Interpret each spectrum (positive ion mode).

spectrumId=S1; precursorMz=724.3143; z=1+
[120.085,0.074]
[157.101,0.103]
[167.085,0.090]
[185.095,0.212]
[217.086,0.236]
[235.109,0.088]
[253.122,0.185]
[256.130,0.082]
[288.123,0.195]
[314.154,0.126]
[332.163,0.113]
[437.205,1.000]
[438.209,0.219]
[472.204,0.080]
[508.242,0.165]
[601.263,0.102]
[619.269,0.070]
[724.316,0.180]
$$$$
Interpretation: Ion C31H46N7O13+, likely [M+H]+ of C31H45N7O13; structure open. Class: Polypeptides. Retention time: 178 s.
Possible structures for C31H45N7O13 [M+H]+ (probability): CC(NC(=O)C(CCC(=O)O)NC(=O)C(N)CO)C(=O)N1CCCC1C(=O)NC(CO)C(=O)NC(Cc1ccccc1)C(=O)NC(CO)C(=O)O (in silico) (0.16); CC(NC(=O)C(CO)NC(=O)C(N)CCC(=O)O)C(=O)N1CCCC1C(=O)NC(CO)C(=O)NC(Cc1ccccc1)C(=O)NC(CO)C(=O)O (in silico) (0.04); not listed (0.80)

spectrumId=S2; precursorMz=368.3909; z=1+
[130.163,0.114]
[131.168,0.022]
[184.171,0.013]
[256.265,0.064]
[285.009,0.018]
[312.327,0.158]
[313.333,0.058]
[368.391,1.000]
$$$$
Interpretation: Ion C24H50NO+, likely [M+H]+ of C24H49NO; structure open. Class: Fatty Acyls. Retention time: 531 s.
Possible structures for C24H49NO [M+H]+ (probability): N,N-dibutylhexadecanamide, CCCCCCCCCCCCCCCC(=O)N(CCCC)CCCC (0.29); CCCCCCCCCCCCCCCC(=O)N(CC(C)C)CC(C)C (in silico) (0.10); not listed (0.61)

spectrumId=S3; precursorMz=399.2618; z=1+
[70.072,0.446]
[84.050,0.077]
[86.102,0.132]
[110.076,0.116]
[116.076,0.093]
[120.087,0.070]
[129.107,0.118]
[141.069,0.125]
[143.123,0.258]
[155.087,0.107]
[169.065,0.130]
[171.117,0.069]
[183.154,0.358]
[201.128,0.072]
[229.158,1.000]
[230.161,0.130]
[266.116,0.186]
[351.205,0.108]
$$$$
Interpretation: Ion C19H35N4O5+, likely [M+H]+ of C19H34N4O5; structure open. Class: Polypeptides. Retention time: 185 s.

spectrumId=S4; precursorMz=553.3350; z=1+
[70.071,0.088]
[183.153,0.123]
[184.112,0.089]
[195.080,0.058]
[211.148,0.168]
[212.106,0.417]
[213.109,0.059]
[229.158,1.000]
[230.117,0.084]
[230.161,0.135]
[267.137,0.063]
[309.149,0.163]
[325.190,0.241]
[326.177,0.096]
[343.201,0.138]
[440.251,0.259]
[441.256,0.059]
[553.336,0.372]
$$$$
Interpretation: Ion C26H45N6O7+, likely [M+H]+ of C26H44N6O7; structure open. Retention time: 192 s.

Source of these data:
Organism or sample type: Staphylococcus aureus
Mass spectrometer: maXis
Preparation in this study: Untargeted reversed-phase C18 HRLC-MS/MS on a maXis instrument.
Sample metadata: medium: CA-MHB; method: RP-C18 untargeted HRLC-MS/MS, maXis
Study: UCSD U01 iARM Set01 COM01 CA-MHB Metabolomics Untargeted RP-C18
